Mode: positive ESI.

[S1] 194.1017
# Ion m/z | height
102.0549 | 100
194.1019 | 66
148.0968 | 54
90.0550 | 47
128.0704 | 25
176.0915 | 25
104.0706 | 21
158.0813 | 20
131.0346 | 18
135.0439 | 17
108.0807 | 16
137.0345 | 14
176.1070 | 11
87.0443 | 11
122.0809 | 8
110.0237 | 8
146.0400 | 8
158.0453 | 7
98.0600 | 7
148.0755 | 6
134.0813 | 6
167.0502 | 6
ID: Likely formula C7H15NO5 ([M+H]+, ion C7H16NO5+). Likely class: Carboxylic acids and derivatives. Estimated probability 0.97. It comes off at 23 s.
Peaks:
  194.1019 precursor
  176.0915 C7H14NO4+ (H2O lost)
  158.0813 C7H12NO3+ (2 H2O lost)
  148.0968 C6H14NO3+ (CH2O2 lost)
  134.0813 C5H12NO3+ (C2H4O2 lost)
  131.0346 C5H7O4+ (C2H9NO lost)
  128.0704 C6H10NO2+ (CH6O3 lost)
  122.0809 C4H12NO3+ (C3H4O2 lost)
  110.0237 C5H4NO2+ (C2H12O3 lost)
  104.0706 C4H10NO2+ (C3H6O3 lost)
  102.0549 C4H8NO2+ (C3H8O3 lost)
  98.0600 C5H8NO+ (C2H8O4 lost)
  90.0550 C3H8NO2+
  87.0443 C4H7O2+

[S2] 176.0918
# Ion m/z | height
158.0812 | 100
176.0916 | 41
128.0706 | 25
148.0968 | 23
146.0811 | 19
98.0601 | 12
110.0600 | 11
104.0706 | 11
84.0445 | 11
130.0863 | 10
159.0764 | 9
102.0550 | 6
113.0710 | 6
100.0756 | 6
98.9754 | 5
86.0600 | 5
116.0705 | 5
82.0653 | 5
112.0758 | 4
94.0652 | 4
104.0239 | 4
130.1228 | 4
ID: Ion formula probably C7H14NO4+. Estimated probability 0.88. It comes off at 19 s.
Peaks:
  176.0916 precursor
  158.0812 C7H12NO3+ (H2O lost)
  148.0968 C6H14NO3+ (CO lost)
  146.0811 C6H12NO3+ (CH2O lost)
  130.0863 C6H12NO2+ (CH2O2 lost)
  128.0706 C6H10NO2+ (CH4O2 lost)
  116.0705 C5H10NO2+ (C2H4O2 lost)
  112.0758 C6H10NO+ (CH2O2 + H2O lost)
  110.0600 C6H8NO+ (CH6O3 lost)
  104.0706 C4H10NO2+ (C3H4O2 lost)
  102.0550 C4H8NO2+ (C3H6O2 lost)
  100.0756 C5H10NO+ (C2H4O3 lost)
  98.0601 C5H8NO+ (C2H6O3 lost)
  94.0652 C6H8N+ (CH6O4 lost)
  86.0600 C4H8NO+ (C3H6O3 lost)
  84.0445 C4H6NO+ (C3H8O3 lost)
  82.0653 C5H8N+ (C2H6O4 lost)

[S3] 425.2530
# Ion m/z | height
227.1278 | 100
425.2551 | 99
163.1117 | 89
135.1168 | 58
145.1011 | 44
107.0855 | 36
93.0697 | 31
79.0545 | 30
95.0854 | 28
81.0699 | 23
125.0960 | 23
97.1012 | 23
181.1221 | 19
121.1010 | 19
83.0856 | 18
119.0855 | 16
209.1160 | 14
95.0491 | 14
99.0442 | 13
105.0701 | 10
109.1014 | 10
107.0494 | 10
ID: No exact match. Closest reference: FA 18:3;O2 ([M+H-H2O]+ 293.2111), shifted by +132.0423 (+C5H8O4). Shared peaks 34, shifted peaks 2. Ion formula C23H37O7+. The formula is firmer than the structure. It comes off at 272 s.
Peaks:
  425.2551 precursor
  227.1278 C12H19O4+
  163.1117 C11H15O+
  145.1011 C11H13+
  135.1168 C10H15+
  119.0855 C9H11+
  109.1014 C8H13+
  107.0855 C8H11+
  107.0494 C7H7O+
  105.0701 C8H9+
  97.1012 C7H13+
  95.0854 C7H11+
  95.0491 C6H7O+
  93.0697 C7H9+
  83.0856 C6H11+
  81.0699 C6H9+
  79.0545 C6H7+

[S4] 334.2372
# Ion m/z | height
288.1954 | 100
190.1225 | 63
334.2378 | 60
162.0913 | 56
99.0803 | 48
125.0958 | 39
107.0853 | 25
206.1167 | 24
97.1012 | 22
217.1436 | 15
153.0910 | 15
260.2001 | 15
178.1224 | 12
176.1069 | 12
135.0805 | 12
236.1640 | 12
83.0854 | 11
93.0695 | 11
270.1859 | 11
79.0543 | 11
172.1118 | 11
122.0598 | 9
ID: Composition C20H32NO3+; not identified further. Estimated probability 0.99. It comes off at 410 s.
Peaks:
  334.2378 precursor
  288.1954 C18H26NO2+ (C2H6O lost)
  270.1859 C18H24NO+ (C2H8O2 lost)
  260.2001 C17H26NO+ (C3H6O2 lost)
  236.1640 C14H22NO2+ (C6H10O lost)
  206.1167 C12H16NO2+
  190.1225 C12H16NO+
  178.1224 C11H16NO+
  176.1069 C11H14NO+
  172.1118 C12H14N+
  162.0913 C10H12NO+
  153.0910 C9H13O2+
  122.0598 C7H8NO+
  107.0853 C8H11+
  99.0803 C6H11O+
  97.1012 C7H13+
  93.0695 C7H9+
  83.0854 C6H11+
  79.0543 C6H7+

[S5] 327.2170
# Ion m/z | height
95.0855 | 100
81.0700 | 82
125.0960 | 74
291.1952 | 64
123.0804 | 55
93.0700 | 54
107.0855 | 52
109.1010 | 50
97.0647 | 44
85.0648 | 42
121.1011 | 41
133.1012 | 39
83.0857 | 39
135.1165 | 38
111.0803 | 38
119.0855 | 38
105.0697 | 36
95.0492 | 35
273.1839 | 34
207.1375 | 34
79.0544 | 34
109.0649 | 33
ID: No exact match. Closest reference: Acaranoic acid, CCCCCCCCCCC1CC(C(=O)O)C(C)C(=O)O1 ([M+H]+ 299.2217), shifted by +27.9949 (+CO). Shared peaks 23, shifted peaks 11. So [M+H]+ of C18H30O5. The link is tentative. It comes off at 247 s.
Peaks:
  291.1952 C18H27O3+ (2 H2O lost)
  273.1839 C18H25O2+ (3 H2O lost)
  135.1165 C10H15+
  133.1012 C10H13+
  119.0855 C9H11+
  111.0803 C7H11O+
  109.1010 C8H13+
  109.0649 C7H9O+
  107.0855 C8H11+
  105.0697 C8H9+
  97.0647 C6H9O+
  95.0855 C7H11+
  95.0492 C6H7O+
  93.0700 C7H9+
  85.0648 C5H9O+
  83.0857 C6H11+
  81.0700 C6H9+
  79.0544 C6H7+

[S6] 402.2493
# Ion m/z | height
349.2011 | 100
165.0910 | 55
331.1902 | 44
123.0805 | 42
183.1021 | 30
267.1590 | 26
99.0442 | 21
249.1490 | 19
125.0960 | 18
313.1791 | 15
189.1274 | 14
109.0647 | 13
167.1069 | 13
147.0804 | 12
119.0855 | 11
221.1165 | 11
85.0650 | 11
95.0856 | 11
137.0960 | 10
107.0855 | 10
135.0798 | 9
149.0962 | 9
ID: Likely formula C20H32O7 ([M+NH4]+, ion C20H36NO7+). Estimated probability 0.93. It comes off at 224 s.
Peaks:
  349.2011 C20H29O5+ (2 H2O + NH3 lost)
  331.1902 C20H27O4+ (H9NO3 lost)
  313.1791 C20H25O3+ (H11NO4 lost)
  267.1590 C15H23O4+
  221.1165 C13H17O3+
  189.1274 C13H17O+
  183.1021 C10H15O3+
  167.1069 C10H15O2+
  165.0910 C10H13O2+
  149.0962 C10H13O+
  147.0804 C10H11O+
  137.0960 C9H13O+
  119.0855 C9H11+
  109.0647 C7H9O+
  107.0855 C8H11+
  99.0442 C5H7O2+
  95.0856 C7H11+
  85.0650 C5H9O+

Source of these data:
Species named by the depositors: Homo sapiens
Acquired on: Q Exactive
Setting: house
Extract: ethanol
Material: surface swab
Study: Homechem LCMS data
Repository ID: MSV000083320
